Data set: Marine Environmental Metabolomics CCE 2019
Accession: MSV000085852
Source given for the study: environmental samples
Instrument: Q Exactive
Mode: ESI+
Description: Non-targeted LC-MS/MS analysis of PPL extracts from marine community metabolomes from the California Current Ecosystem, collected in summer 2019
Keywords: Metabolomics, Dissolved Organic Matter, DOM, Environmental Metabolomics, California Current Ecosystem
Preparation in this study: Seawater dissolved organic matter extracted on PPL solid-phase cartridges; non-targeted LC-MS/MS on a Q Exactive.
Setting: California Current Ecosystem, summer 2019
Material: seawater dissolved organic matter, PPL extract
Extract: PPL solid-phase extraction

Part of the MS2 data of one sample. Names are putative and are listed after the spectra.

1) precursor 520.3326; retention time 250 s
87.0447  100 <C4H7O2+>,
89.0603  999 <C4H9O2+>,
131.0706  35 <C6H11O3+>,
133.0861  683,
175.0974  20 <C8H15O4+>,
177.1123  166 <C8H17O4+>,
221.1385  31 <C10H21O5+>,
283.1744  24,
459.2770  19,
503.3057  93
2) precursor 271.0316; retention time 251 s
92.0500  124 <C6H6N+>,
108.0448  358 <C6H6NO+>,
110.0603  45 <C6H8NO+>,
116.0279  30 <C3H6N3S+>,
156.0113  999 <C6H6NO2S+>,
165.0910  26,
207.1015  33,
253.1057  26,
254.1386  27,
271.0318  127 <precursor>
3) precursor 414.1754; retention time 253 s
269.1176  226 <C17H17O3+>,
287.1283  357 <C17H19O4+>,
315.1229  520 <C18H19O5+ loss of CH9NO4>,
333.1337  680 <C18H21O6+ loss of CH7NO3>,
343.1175  258,
351.1447  460 <C18H23O7+ loss of CH5NO2>,
361.1285  709 <C19H21O7+ loss of 2 H2O + NH3>,
379.1006  244,
379.1392  999 <C19H23O8+ loss of H2O + NH3>,
397.1499  485 <C19H25O9+ loss of NH3>
4) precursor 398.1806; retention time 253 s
299.1281  446 <C18H19O4+ loss of CH9NO4>,
317.1020  320 <C17H17O6+ loss of C2H11NO2>,
317.1386  645 <C18H21O5+ loss of CH7NO3>,
335.1123  348,
335.1497  429 <C18H23O6+ loss of CH5NO2>,
345.1335  645 <C19H21O6+ loss of 2 H2O + NH3>,
363.1066  486,
363.1444  999 <C19H23O7+ loss of H2O + NH3>,
381.1168  383,
381.1552  715 <C19H25O8+ loss of NH3>
5) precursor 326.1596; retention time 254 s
95.0860  311 <C7H11+>,
161.0961  245 <C11H13O+>,
175.1116  299 <C12H15O+>,
203.1066  364 <C13H15O2+>,
280.1553  463 <C15H22NO4+ loss of CH2O2>,
291.1237  542 <C16H19O5+ loss of H2O + NH3>,
308.1143  404,
308.1505  298 <C16H22NO5+ loss of H2O>,
309.1349  537 <C16H21O6+ loss of NH3>,
326.1613  999 <precursor>
6) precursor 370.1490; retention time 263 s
271.1333  406,
289.1076  656 <C16H17O5+ loss of CH7NO3>,
289.1439  541,
307.1180  595 <C16H19O6+ loss of CH5NO2>,
317.1022  455 <C17H17O6+ loss of 2 H2O + NH3>,
317.1388  737,
335.1126  999 <C17H19O7+ loss of H2O + NH3>,
335.1497  970,
353.1229  835,
353.1607  679
7) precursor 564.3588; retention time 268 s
87.0447  119 <C4H7O2+>,
89.0603  999 <C4H9O2+>,
95.0497  24,
131.0706  35 <C6H11O3+>,
133.0861  771,
175.0970  33 <C8H15O4+>,
177.1122  194 <C8H17O4+>,
221.1381  23 <C10H21O5+>,
511.1550  32,
547.3295  73
8) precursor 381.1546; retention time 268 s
215.1065  438 <C14H15O2+>,
229.1222  575 <C15H17O2+>,
257.1171  546 <C16H17O3+>,
271.1331  604 <C17H19O3+>,
299.1283  705 <C18H19O4+ loss of CH6O4>,
317.1390  898 <C18H21O5+ loss of CH2O2 + H2O>,
345.1349  763 <C19H21O6+ loss of 2 H2O>,
363.1456  930 <C19H23O7+ loss of H2O>,
364.1401  501,
381.1577  999 <precursor>
9) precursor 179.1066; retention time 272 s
91.0548  82 <C7H7+ loss of C4H8O2>,
93.0704  112 <C7H9+ loss of C4H6O2>,
105.0703  145 <C8H9+ loss of C3H6O2>,
107.0859  262 <C8H11+ loss of C3H4O2>,
119.0858  71 <C9H11+ loss of C2H4O2>,
121.0650  43 <C8H9O+ loss of C3H6O>,
133.1013  532,
137.0962  47 <C9H13O+ loss of C2H2O>,
161.0961  261 <C11H13O+ loss of H2O>,
179.1063  999 <precursor>
10) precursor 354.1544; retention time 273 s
273.1123  604 <C16H17O4+ loss of CH7NO3>,
291.1229  580 <C16H19O5+ loss of CH5NO2>,
301.1071  349 <C17H17O5+ loss of 2 H2O + NH3>,
301.1438  408,
319.1178  999 <C17H19O6+ loss of H2O + NH3>,
319.1544  653,
336.1454  503 <C17H22NO6+ loss of H2O>,
337.1283  975 <C17H21O7+ loss of NH3>,
337.1657  515,
354.1521  496 <precursor>
11) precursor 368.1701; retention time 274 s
241.1228  248 <C16H17O2+>,
269.1175  279 <C17H17O3+ loss of CH9NO4>,
287.1280  579 <C17H19O4+ loss of CH7NO3>,
305.1386  430 <C17H21O5+ loss of CH5NO2>,
315.1228  435 <C18H19O5+ loss of 2 H2O + NH3>,
333.0968  237,
333.1336  999 <C18H21O6+ loss of H2O + NH3>,
350.1611  267 <C18H24NO6+ loss of H2O>,
351.1446  960 <C18H23O7+ loss of NH3>,
368.1711  358 <precursor>
12) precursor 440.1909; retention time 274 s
313.1437  323 <C19H21O4+>,
341.1385  498 <C20H21O5+ loss of CH9NO4>,
359.1501  575 <C20H23O6+ loss of CH7NO3>,
369.1340  312 <C21H21O6+ loss of H9NO3>,
377.1220  311,
377.1612  412 <C20H25O7+ loss of CH5NO2>,
387.1443  694 <C21H23O7+ loss of 2 H2O + NH3>,
405.1158  461,
405.1555  999 <C21H25O8+ loss of H2O + NH3>,
423.1724  612
13) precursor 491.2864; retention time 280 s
86.0971  143 <C5H12N+>,
136.0758  269 <C8H10NO+>,
229.1555  38,
231.1703  114 <C11H23N2O3+>,
233.1286  999 <C13H17N2O2+>,
249.1601  101 <C14H21N2O2+>,
261.1235  740 <C14H17N2O3+>,
277.1550  68 <C15H21N2O3+>,
374.2073  145,
491.2845  79 <precursor>
14) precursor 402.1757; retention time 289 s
261.1129  290 <C15H17O4+>,
275.1286  363 <C16H19O4+>,
303.1232  582 <C17H19O5+ loss of CH9NO4>,
307.1182  339 <C16H19O6+ loss of C2H9NO3>,
321.1341  793 <C17H21O6+ loss of CH7NO3>,
331.1181  322 <C18H19O6+ loss of H9NO3>,
339.1447  561 <C17H23O7+ loss of CH5NO2>,
349.1287  800 <C18H21O7+ loss of 2 H2O + NH3>,
367.1392  999 <C18H23O8+ loss of H2O + NH3>,
385.1487  362
15) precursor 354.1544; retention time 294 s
231.1017  437 <C14H15O3+>,
273.1125  472 <C16H17O4+ loss of CH7NO3>,
291.1231  520 <C16H19O5+ loss of CH5NO2>,
301.1440  454,
319.1180  847 <C17H19O6+ loss of H2O + NH3>,
319.1547  759,
336.1462  409 <C17H22NO6+ loss of H2O>,
337.1284  999 <C17H21O7+ loss of NH3>,
337.1656  641,
354.1563  356 <precursor>
16) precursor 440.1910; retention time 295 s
299.1284  263 <C18H19O4+>,
313.1438  357 <C19H21O4+>,
331.1545  254 <C19H23O5+>,
341.1388  484 <C20H21O5+ loss of CH9NO4>,
359.1494  643 <C20H23O6+ loss of CH7NO3>,
377.1602  406 <C20H25O7+ loss of CH5NO2>,
387.1439  697,
405.1156  263,
405.1551  999 <C21H25O8+ loss of H2O + NH3>,
423.1685  594
17) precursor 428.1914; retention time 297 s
287.1281  285 <C17H19O4+>,
301.1436  329 <C18H21O4+>,
329.1385  539 <C19H21O5+ loss of CH9NO4>,
347.1494  662 <C19H23O6+ loss of CH7NO3>,
351.1438  261,
357.1332  294,
365.1602  390 <C19H25O7+ loss of CH5NO2>,
375.1439  667 <C20H23O7+ loss of 2 H2O + NH3>,
393.1545  999 <C20H25O8+ loss of H2O + NH3>,
411.1690  457
18) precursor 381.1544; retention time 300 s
229.1221  527 <C15H17O2+>,
257.1171  496 <C16H17O3+>,
271.1331  613 <C17H19O3+>,
299.1283  616 <C18H19O4+ loss of CH6O4>,
317.1389  977 <C18H21O5+ loss of CH2O2 + H2O>,
335.1505  585 <C18H23O6+ loss of CH2O2>,
345.1337  713 <C19H21O6+ loss of 2 H2O>,
363.1441  999 <C19H23O7+ loss of H2O>,
364.1394  429,
381.1562  753 <precursor>
19) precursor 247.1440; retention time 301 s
159.1167  43 <C12H15+ loss of C2H4N2O2>,
174.0914  149 <C11H12NO+ loss of C3H7NO>,
174.1277  113 <C12H16N+ loss of C2H3NO2>,
176.1071  43 <C11H14NO+ loss of C3H5NO>,
188.1070  37,
202.1227  999 <C13H16NO+ loss of CH3NO>,
212.1069  91 <C14H14NO+ loss of H2O + NH3>,
229.1361  37,
230.1176  302 <C14H16NO2+ loss of NH3>,
247.1446  614 <precursor>
20) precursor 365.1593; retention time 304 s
241.1220  407,
255.1379  619 <C17H19O2+>,
259.1327  466 <C16H19O3+>,
273.1488  452 <C17H21O3+ loss of C2H4O4>,
283.1330  617 <C18H19O3+ loss of CH6O4>,
301.1440  875 <C18H21O4+ loss of CH2O2 + H2O>,
319.1551  541 <C18H23O5+ loss of CH2O2>,
329.1388  755 <C19H21O5+ loss of 2 H2O>,
347.1509  903 <C19H23O6+ loss of H2O>,
365.1624  999 <precursor>

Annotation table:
1 (520.3326): [M+NH4]+, C22H46O12, OCCOCCOCCOCCOCCOCCOCCOCCOCCOCCOCCO, undecaethylene glycol [level 2] A positional isomer or stereoisomer could give the same spectrum.
2 (271.0316): Neutral formula C9H10N4O2S2 ([M+H]+); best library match sulfamethizole, SMILES Cc1nnc(NS(=O)(=O)c2ccc(N)cc2)s1.
3 (414.1754): Ion C19H28NO9+, likely [M+NH4]+ of C19H24O9; structure open.
4 (398.1806): Ion C19H28NO8+, likely [M+NH4]+ of C19H24O8; structure open.
5 (326.1596): Composition C16H24NO6+; not identified further. Estimated probability 1.00.
6 (370.1490): Composition C17H24NO8+; not identified further. Estimated probability 0.99.
7 (564.3588): Formula C24H50O13, ion [M+NH4]+. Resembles dodecaethylene glycol (C(COCCOCCOCCOCCO)OCCOCCOCCOCCOCCOCCOCCO) but not peak for peak; possibly an isomer.
8 (381.1546): Ion C19H25O8+, likely [M+H]+ of C19H24O8; structure open. Estimated probability 0.97.
9 (179.1066): Composition C11H15O2+; not identified further.
10 (354.1544): Composition C17H24NO7+; not identified further.
11 (368.1701): Composition C18H26NO7+; not identified further. Estimated probability 1.00.
12 (440.1909): Ion C21H30NO9+, likely [M+NH4]+ of C21H26O9; structure open.
13 (491.2864): Ion C25H39N4O6+, likely [M+H]+ of C25H38N4O6; structure open.
Possible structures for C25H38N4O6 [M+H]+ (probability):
CC(C)CC(NC(=O)C(Cc1ccc(O)cc1)NC(=O)C1CCCN1)C(=O)NC(C(=O)O)C(C)C (in silico) 8%
CCC(C)C(NC(=O)C(Cc1ccc(O)cc1)NC(=O)C1CCCN1)C(=O)NC(C(=O)O)C(C)C (in silico) 4%
other 88%
14 (402.1757): Ion C18H28NO9+, likely [M+NH4]+ of C18H24O9; structure open. Estimated probability 0.96.
15 (354.1544): Composition C17H24NO7+; not identified further. Estimated probability 1.00.
16 (440.1910): Ion C21H30NO9+, likely [M+NH4]+ of C21H26O9; structure open.
17 (428.1914): Ion C20H30NO9+, likely [M+NH4]+ of C20H26O9; structure open. Estimated probability 0.99.
18 (381.1544): Ion C19H25O8+, likely [M+H]+ of C19H24O8; structure open.
19 (247.1440): Composition C14H19N2O2+; not identified further.
20 (365.1593): Composition C19H25O7+; not identified further.
